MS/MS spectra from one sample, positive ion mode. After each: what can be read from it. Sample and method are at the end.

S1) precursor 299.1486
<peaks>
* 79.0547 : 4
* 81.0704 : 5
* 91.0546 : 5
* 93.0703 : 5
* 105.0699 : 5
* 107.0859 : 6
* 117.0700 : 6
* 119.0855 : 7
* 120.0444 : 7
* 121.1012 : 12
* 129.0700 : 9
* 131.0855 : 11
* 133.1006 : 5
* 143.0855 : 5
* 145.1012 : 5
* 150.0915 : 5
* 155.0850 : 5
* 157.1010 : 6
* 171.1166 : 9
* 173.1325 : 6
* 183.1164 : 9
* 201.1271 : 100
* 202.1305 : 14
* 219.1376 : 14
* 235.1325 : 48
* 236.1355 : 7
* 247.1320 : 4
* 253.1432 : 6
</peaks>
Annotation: Likely formula C15H22O6 ([M+H]+, ion C15H23O6+). Observed at 168 s.
Annotated peaks: 79.0547 C6H7+; 81.0704 C6H9+; 91.0546 C7H7+; 93.0703 C7H9+; 105.0699 C8H9+ (loss of C7H14O6); 107.0859 C8H11+ (loss of C7H12O6); 117.0700 C9H9+ (loss of C6H14O6); 119.0855 C9H11+ (loss of C6H12O6); 129.0700 C10H9+ (loss of C5H14O6); 131.0855 C10H11+ (loss of C5H12O6); 133.1006 C10H13+ (loss of C5H10O6); 143.0855 C11H11+ (loss of C4H12O6); 145.1012 C11H13+ (loss of C4H10O6); 155.0850 C12H11+ (loss of C3H12O6); 157.1010 C12H13+ (loss of C3H10O6); 171.1166 C13H15+ (loss of C2H8O6); 173.1325 C13H17+ (loss of C2H6O6); 183.1164 C14H15+ (loss of CH8O6); 201.1271 C14H17O+ (loss of CH6O5); 219.1376 C14H19O2+ (loss of CH4O4); 235.1325 C14H19O3+ (loss of CH2O2 + H2O); 253.1432 C14H21O4+ (loss of CH2O2)

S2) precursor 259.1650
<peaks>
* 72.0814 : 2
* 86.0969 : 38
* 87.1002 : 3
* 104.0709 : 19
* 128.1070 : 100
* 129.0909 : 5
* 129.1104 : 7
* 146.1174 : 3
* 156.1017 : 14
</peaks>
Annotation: Likely formula C12H22N2O4 ([M+H]+, ion C12H23N2O4+). Likely class: Carboxylic acids and derivatives. Observed at 148 s.
Annotated peaks: 86.0969 C5H12N+ (loss of C7H11NO4); 104.0709 C4H10NO2+ (loss of C8H13NO2); 128.1070 C7H14NO+ (loss of C5H9NO3); 129.0909 C7H13O2+ (loss of C5H10N2O2); 156.1017 C8H14NO2+ (loss of C4H9NO2)

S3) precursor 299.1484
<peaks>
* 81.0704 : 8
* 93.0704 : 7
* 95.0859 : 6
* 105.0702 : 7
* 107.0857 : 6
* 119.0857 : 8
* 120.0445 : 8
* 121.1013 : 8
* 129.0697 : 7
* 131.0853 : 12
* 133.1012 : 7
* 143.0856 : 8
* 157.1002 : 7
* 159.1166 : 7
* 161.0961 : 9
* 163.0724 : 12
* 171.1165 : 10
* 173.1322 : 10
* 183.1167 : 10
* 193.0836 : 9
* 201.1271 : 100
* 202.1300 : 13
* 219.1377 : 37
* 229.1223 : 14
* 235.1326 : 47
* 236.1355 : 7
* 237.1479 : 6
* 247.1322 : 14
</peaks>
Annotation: Likely formula C15H22O6 ([M+H]+, ion C15H23O6+). Observed at 172 s.
Annotated peaks: 81.0704 C6H9+; 93.0704 C7H9+; 95.0859 C7H11+; 105.0702 C8H9+ (loss of C7H14O6); 107.0857 C8H11+ (loss of C7H12O6); 119.0857 C9H11+ (loss of C6H12O6); 129.0697 C10H9+ (loss of C5H14O6); 131.0853 C10H11+ (loss of C5H12O6); 133.1012 C10H13+ (loss of C5H10O6); 143.0856 C11H11+ (loss of C4H12O6); 159.1166 C12H15+ (loss of C3H8O6); 161.0961 C11H13O+ (loss of C4H10O5); 171.1165 C13H15+ (loss of C2H8O6); 173.1322 C13H17+ (loss of C2H6O6); 183.1167 C14H15+ (loss of CH8O6); 201.1271 C14H17O+ (loss of CH6O5); 219.1377 C14H19O2+ (loss of CH4O4); 235.1326 C14H19O3+ (loss of CH2O2 + H2O); 237.1479 C14H21O3+ (loss of CH2O3)

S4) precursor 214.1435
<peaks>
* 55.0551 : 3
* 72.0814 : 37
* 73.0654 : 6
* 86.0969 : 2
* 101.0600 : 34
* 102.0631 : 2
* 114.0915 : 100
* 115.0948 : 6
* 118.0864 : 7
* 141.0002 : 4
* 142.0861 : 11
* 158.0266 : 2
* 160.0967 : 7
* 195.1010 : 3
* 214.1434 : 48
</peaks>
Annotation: Ion formula C11H20NO3+; adduct and structure open. Observed at 144 s.
Annotated peaks: 72.0814 C4H10N+ (loss of C7H10O3); 73.0654 C4H9O+ (loss of C7H11NO2); 101.0600 C5H9O2+ (loss of C6H11NO); 114.0915 C6H12NO+ (loss of C5H8O2); 118.0864 C5H12NO2+ (loss of C6H8O); 142.0861 C7H12NO2+ (loss of C4H8O); 160.0967 C7H14NO3+ (loss of C4H6); 214.1434 C11H20NO3+ precursor

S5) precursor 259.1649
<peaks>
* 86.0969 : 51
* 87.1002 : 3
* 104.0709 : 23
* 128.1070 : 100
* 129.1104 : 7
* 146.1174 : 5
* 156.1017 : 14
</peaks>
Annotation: Likely formula C12H22N2O4 ([M+H]+, ion C12H23N2O4+). Likely class: Carboxylic acids and derivatives. Observed at 152 s.
Annotated peaks: 86.0969 C5H12N+ (loss of C7H11NO4); 104.0709 C4H10NO2+ (loss of C8H13NO2); 128.1070 C7H14NO+ (loss of C5H9NO3); 146.1174 C7H16NO2+ (loss of C5H7NO2); 156.1017 C8H14NO2+ (loss of C4H9NO2)

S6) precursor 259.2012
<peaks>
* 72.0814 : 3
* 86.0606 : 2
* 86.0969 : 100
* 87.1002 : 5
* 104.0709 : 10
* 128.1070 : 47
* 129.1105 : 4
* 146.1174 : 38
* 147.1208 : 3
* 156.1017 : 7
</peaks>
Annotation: Likely formula C13H26N2O3 ([M+H]+, ion C13H27N2O3+). Likely class: Carboxylic acids and derivatives. Observed at 155 s.
Annotated peaks: 86.0969 C5H12N+ (loss of C8H15NO3); 104.0709 C4H10NO2+ (loss of C9H17NO); 128.1070 C7H14NO+ (loss of C6H13NO2); 146.1174 C7H16NO2+ (loss of C6H11NO); 156.1017 C8H14NO2+ (loss of C5H13NO)

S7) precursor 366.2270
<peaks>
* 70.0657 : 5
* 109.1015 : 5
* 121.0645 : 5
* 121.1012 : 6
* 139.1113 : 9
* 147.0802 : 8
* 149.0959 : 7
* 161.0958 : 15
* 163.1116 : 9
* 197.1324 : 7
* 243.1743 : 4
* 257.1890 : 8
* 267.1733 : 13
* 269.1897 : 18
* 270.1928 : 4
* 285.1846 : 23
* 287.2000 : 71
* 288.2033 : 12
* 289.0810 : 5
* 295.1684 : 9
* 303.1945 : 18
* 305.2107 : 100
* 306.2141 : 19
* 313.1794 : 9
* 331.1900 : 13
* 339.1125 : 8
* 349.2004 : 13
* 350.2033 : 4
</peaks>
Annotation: Likely formula C20H28O5 ([M+NH4]+, ion C20H32NO5+). Observed at 159 s.
Annotated peaks: 109.1015 C8H13+; 121.0645 C8H9O+; 139.1113 C9H15O+; 147.0802 C10H11O+; 149.0959 C10H13O+; 161.0958 C11H13O+; 163.1116 C11H15O+; 197.1324 C15H17+ (loss of C5H15NO5); 243.1743 C17H23O+ (loss of C3H9NO4); 269.1897 C19H25O+ (loss of CH7NO4); 285.1846 C19H25O2+ (loss of CH7NO3); 287.2000 C19H27O2+ (loss of CH5NO3); 305.2107 C19H29O3+ (loss of CH3NO2); 313.1794 C20H25O3+ (loss of 2 H2O + NH3); 331.1900 C20H27O4+ (loss of H2O + NH3); 349.2004 C20H29O5+ (loss of NH3)

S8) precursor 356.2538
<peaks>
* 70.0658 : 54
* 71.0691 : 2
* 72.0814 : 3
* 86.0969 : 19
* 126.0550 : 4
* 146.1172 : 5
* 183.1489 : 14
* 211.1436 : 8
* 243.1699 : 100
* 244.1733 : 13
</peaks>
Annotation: Likely formula C18H33N3O4 ([M+H]+, ion C18H34N3O4+). Observed at 171 s.
Annotated peaks: 70.0658 C4H8N+; 86.0969 C5H12N+; 126.0550 C6H8NO2+; 146.1172 C7H16NO2+; 183.1489 C10H19N2O+ (loss of C8H15NO3); 211.1436 C11H19N2O2+ (loss of C7H15NO2); 243.1699 C12H23N2O3+ (loss of C6H11NO)

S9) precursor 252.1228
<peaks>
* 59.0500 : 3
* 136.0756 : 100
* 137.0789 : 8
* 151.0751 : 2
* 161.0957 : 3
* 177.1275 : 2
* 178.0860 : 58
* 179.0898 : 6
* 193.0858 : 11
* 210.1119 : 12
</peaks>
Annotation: [M+H]+ of C13H17NO4; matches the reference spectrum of CCOC(=O)C(Cc1ccc(O)cc1)NC(C)=O. Belongs to Organic acids and derivatives > Carboxylic acids and derivatives. Observed at 148 s.
Annotated peaks: 136.0756 C8H10NO+ tyrosine immonium; 151.0751 C9H11O2+ (loss of C4H7NO2); 178.0860 C10H12NO2+ (loss of C3H6O2); 193.0858 C11H13O3+ (loss of C2H5NO); 210.1119 C11H16NO3+ (loss of C2H2O)

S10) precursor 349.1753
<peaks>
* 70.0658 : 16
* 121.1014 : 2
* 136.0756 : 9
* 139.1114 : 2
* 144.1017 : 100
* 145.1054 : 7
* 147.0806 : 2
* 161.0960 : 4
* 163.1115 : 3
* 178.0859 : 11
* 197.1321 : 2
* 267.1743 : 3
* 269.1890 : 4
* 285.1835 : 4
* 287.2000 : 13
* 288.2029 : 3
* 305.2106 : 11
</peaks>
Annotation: Likely formula C18H24N2O5 ([M+H]+, ion C18H25N2O5+). Likely class: Carboxylic acids and derivatives. Observed at 159 s.
Annotated peaks: 70.0658 C4H8N+; 136.0756 C8H10NO+; 144.1017 C7H14NO2+; 178.0859 C10H12NO2+ (loss of C8H13NO3)
Candidates for C18H24N2O5 [M+H]+, with the chance of each: CCOC(=O)C1CCCN1C(=O)C(Cc1ccc(O)cc1)NC(C)=O (in silico) (0.20); none of these (0.80)

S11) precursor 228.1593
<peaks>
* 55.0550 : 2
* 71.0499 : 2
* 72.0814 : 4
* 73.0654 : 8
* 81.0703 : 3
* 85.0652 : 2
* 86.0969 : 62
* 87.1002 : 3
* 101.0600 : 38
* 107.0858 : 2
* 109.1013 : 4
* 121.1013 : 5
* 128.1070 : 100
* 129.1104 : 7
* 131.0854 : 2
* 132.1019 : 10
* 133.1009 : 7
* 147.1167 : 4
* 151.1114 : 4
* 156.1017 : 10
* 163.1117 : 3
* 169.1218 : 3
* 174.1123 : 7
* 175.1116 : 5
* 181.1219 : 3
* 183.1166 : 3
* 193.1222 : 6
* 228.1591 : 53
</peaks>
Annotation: Ion formula C12H22NO3+; adduct and structure open. Likely class: Carboxylic acids and derivatives. Observed at 167 s.
Annotated peaks: 73.0654 C4H9O+ (loss of C8H13NO2); 86.0969 C5H12N+ (loss of C7H10O3); 101.0600 C5H9O2+ (loss of C7H13NO); 128.1070 C7H14NO+ (loss of C5H8O2); 132.1019 C6H14NO2+ (loss of C6H8O); 133.1009 C10H13+ (loss of C2H9NO3); 156.1017 C8H14NO2+ (loss of C4H8O); 174.1123 C8H16NO3+ (loss of C4H6); 175.1116 C12H15O+ (loss of 2 H2O + NH3); 193.1222 C12H17O2+ (loss of H2O + NH3); 228.1591 C12H22NO3+ precursor

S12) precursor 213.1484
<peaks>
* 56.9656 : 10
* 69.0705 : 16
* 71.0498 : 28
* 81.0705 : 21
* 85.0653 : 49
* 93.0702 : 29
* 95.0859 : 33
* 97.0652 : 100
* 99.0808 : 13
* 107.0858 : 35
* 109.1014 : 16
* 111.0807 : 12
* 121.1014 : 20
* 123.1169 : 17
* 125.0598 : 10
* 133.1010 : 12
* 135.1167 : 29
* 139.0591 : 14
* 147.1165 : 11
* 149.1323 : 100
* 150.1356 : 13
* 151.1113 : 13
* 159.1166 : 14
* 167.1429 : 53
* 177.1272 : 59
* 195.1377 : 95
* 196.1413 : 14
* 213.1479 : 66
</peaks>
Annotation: Ion formula C12H21O3+; adduct and structure open. Observed at 167 s.
Annotated peaks: 69.0705 C5H9+ (loss of C7H12O3); 71.0498 C4H7O+ (loss of C8H14O2); 81.0705 C6H9+ (loss of C6H12O3); 85.0653 C5H9O+ (loss of C7H12O2); 93.0702 C7H9+ (loss of C5H12O3); 95.0859 C7H11+ (loss of C5H10O3); 97.0652 C6H9O+ (loss of C6H12O2); 99.0808 C6H11O+ (loss of C6H10O2); 107.0858 C8H11+ (loss of C4H10O3); 109.1014 C8H13+ (loss of C4H8O3); 111.0807 C7H11O+ (loss of C5H10O2); 123.1169 C9H15+ (loss of C3H6O3); 125.0598 C7H9O2+ (loss of C5H12O); 133.1010 C10H13+ (loss of C2H8O3); 147.1165 C11H15+ (loss of CH6O3); 149.1323 C11H17+ (loss of CH2O2 + H2O); 151.1113 C10H15O+ (loss of C2H6O2); 159.1166 C12H15+ (loss of 3 H2O); 167.1429 C11H19O+ (loss of CH2O2); 177.1272 C12H17O+ (loss of 2 H2O); 195.1377 C12H19O2+ (loss of H2O); 213.1479 C12H21O3+ precursor

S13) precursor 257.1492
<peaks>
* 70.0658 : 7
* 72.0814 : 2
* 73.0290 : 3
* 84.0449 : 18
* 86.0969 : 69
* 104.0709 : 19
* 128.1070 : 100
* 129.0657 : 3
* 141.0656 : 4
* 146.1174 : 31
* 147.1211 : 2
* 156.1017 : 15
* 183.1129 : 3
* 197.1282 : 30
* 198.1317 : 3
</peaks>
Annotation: Ion formula C12H21N2O4+; adduct and structure open. Likely class: Carboxylic acids and derivatives. Observed at 148 s.
Annotated peaks: 70.0658 C4H8N+ (loss of C8H13NO4); 84.0449 C4H6NO+ (loss of C8H15NO3); 86.0969 C5H12N+ (loss of C7H9NO4); 104.0709 C4H10NO2+ (loss of C8H11NO2); 128.1070 C7H14NO+ (loss of C5H7NO3); 146.1174 C7H16NO2+ (loss of C5H5NO2); 156.1017 C8H14NO2+ (loss of C4H7NO2); 197.1282 C10H17N2O2+ (loss of C2H4O2)

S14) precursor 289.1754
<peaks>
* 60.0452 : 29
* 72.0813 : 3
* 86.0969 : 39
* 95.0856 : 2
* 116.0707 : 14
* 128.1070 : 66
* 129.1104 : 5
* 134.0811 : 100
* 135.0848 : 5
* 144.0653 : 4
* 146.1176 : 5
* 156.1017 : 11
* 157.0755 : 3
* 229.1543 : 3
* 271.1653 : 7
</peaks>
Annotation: Likely formula C13H24N2O5 ([M+H]+, ion C13H25N2O5+). Likely class: Carboxylic acids and derivatives. Observed at 148 s.
Annotated peaks: 60.0452 C2H6NO+; 86.0969 C5H12N+; 116.0707 C5H10NO2+ (loss of C8H15NO3); 128.1070 C7H14NO+ (loss of C6H11NO4); 134.0811 C5H12NO3+ (loss of C8H13NO2); 146.1176 C7H16NO2+ (loss of C6H9NO3); 156.1017 C8H14NO2+ (loss of C5H11NO3); 271.1653 C13H23N2O4+ (loss of H2O)

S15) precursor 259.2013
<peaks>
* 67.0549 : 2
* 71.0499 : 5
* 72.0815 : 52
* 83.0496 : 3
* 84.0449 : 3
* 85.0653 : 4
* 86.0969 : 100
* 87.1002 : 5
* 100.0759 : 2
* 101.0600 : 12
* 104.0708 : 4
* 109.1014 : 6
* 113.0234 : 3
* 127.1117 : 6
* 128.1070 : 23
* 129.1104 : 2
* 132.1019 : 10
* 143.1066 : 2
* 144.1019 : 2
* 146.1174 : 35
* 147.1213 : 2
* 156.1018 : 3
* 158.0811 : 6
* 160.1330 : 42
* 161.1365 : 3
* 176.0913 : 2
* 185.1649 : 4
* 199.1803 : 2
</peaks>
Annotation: Likely formula C13H26N2O3 ([M+H]+, ion C13H27N2O3+). Likely class: Carboxylic acids and derivatives. Observed at 161 s.
Annotated peaks: 71.0499 C4H7O+ (loss of C9H20N2O2); 72.0815 C4H10N+ (loss of C9H17NO3); 86.0969 C5H12N+ (loss of C8H15NO3); 101.0600 C5H9O2+ (loss of C8H18N2O); 104.0708 C4H10NO2+ (loss of C9H17NO); 109.1014 C8H13+ (loss of C5H14N2O3); 127.1117 C8H15O+ (loss of C5H12N2O2); 128.1070 C7H14NO+ (loss of C6H13NO2); 132.1019 C6H14NO2+ (loss of C7H13NO); 146.1174 C7H16NO2+ (loss of C6H11NO); 158.0811 C7H12NO3+ (loss of C6H15N); 160.1330 C8H18NO2+ (loss of C5H9NO)
Candidates for C13H26N2O3 [M+H]+, with the chance of each: CCOC(=O)C(NC(=O)C(N)C(C)C)C(C)CC (in silico) (0.13); none of these (0.87)

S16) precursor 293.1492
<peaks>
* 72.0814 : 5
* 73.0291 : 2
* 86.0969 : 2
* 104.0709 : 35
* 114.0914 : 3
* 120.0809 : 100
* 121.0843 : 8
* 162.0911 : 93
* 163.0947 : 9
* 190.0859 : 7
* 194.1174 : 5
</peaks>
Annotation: Likely formula C15H20N2O4 ([M+H]+, ion C15H21N2O4+). Likely class: Carboxylic acids and derivatives. Observed at 172 s.
Annotated peaks: 72.0814 C4H10N+; 104.0709 C4H10NO2+ (loss of C11H11NO2); 120.0809 C8H10N+ (loss of C7H11NO4); 162.0911 C10H12NO+ (loss of C5H9NO3); 190.0859 C11H12NO2+ (loss of C4H9NO2); 194.1174 C11H16NO2+ (loss of C4H5NO2)
Candidates for C15H20N2O4 [M+H]+, with the chance of each: COC(=O)C(C)NC(=O)C(Cc1ccccc1)NC(C)=O (0.06); 2-[[(2R)-2-acetamido-3-phenylpropanoyl]amino]butanoic acid, CCC(NC(=O)C(Cc1ccccc1)NC(C)=O)C(=O)O (0.04); none of these (0.90)

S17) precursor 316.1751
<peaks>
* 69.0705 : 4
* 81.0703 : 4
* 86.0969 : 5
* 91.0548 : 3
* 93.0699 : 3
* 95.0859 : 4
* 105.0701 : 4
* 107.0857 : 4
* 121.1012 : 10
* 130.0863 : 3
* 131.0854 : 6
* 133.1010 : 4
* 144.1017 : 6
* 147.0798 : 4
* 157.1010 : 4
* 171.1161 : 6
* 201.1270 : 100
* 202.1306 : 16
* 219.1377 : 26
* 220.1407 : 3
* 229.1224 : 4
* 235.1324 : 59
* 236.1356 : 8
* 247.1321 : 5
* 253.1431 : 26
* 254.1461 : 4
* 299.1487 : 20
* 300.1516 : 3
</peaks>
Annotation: Likely formula C15H22O6 ([M+NH4]+, ion C15H26NO6+). Observed at 169 s.
Annotated peaks: 107.0857 C8H11+; 131.0854 C10H11+ (loss of C5H15NO6); 157.1010 C12H13+ (loss of C3H13NO6); 171.1161 C13H15+ (loss of C2H11NO6); 201.1270 C14H17O+ (loss of CH9NO5); 219.1377 C14H19O2+ (loss of CH7NO4); 235.1324 C14H19O3+ (loss of CH7NO3); 253.1431 C14H21O4+ (loss of CH5NO2); 299.1487 C15H23O6+ (loss of NH3)

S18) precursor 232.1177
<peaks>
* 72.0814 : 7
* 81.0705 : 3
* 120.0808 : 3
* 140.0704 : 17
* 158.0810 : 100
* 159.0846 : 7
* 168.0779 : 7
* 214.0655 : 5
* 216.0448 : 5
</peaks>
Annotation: Likely formula C10H17NO5 ([M+H]+, ion C10H18NO5+). Likely class: Carboxylic acids and derivatives. Observed at 161 s.
Annotated peaks: 72.0814 C4H10N+ (loss of C6H8O5); 140.0704 C7H10NO2+ (loss of C3H8O3); 158.0810 C7H12NO3+ (loss of C3H6O2)

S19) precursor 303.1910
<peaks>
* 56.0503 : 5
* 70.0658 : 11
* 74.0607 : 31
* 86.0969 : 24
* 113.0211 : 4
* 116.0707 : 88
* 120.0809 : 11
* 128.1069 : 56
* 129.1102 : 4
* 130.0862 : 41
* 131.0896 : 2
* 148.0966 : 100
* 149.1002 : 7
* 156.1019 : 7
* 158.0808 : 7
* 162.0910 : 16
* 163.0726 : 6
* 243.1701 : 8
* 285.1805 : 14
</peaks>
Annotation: Ion formula C14H27N2O5+; adduct and structure open. Likely class: Carboxylic acids and derivatives. Observed at 157 s.
Annotated peaks: 56.0503 C3H6N+; 70.0658 C4H8N+; 74.0607 C3H8NO+; 86.0969 C5H12N+; 116.0707 C5H10NO2+ (loss of C9H17NO3); 120.0809 C8H10N+ (loss of C6H17NO5); 128.1069 C7H14NO+ (loss of C7H13NO4); 130.0862 C6H12NO2+ (loss of C8H15NO3); 148.0966 C6H14NO3+ (loss of C8H13NO2); 156.1019 C8H14NO2+ (loss of C6H13NO3); 158.0808 C7H12NO3+ (loss of C7H15NO2); 162.0910 C10H12NO+ (loss of C4H15NO4); 163.0726 C5H11N2O4+ (loss of C9H16O); 243.1701 C12H23N2O3+ (loss of C2H4O2); 285.1805 C14H25N2O4+ (loss of H2O)

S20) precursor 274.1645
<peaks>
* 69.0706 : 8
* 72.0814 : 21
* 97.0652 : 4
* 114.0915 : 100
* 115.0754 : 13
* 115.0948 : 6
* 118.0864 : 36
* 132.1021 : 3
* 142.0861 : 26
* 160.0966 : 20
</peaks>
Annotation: Likely formula C13H23NO5 ([M+H]+, ion C13H24NO5+). Likely class: Carboxylic acids and derivatives. Observed at 170 s.
Annotated peaks: 69.0706 C5H9+; 72.0814 C4H10N+; 114.0915 C6H12NO+ (loss of C7H12O4); 115.0754 C6H11O2+ (loss of C7H13NO3); 118.0864 C5H12NO2+ (loss of C8H12O3); 142.0861 C7H12NO2+ (loss of C6H12O3); 160.0966 C7H14NO3+ (loss of C6H10O2)

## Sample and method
Organisms in the study include: Alternaria sp. CIGOM4, Penicillium echinulatum CONTIG4, Biatriospora sp. CIGOM2, Penicillium sp. CIGOM10
Instrument: Q Exactive Plus
Run details: extract: methanol-chloroform 1:1, defatted with hexane; material: fungal solid rice culture extract
Study: SELECTED DEEP SEA SEDIMENT FUNGI CIGOM 20211012
Accession: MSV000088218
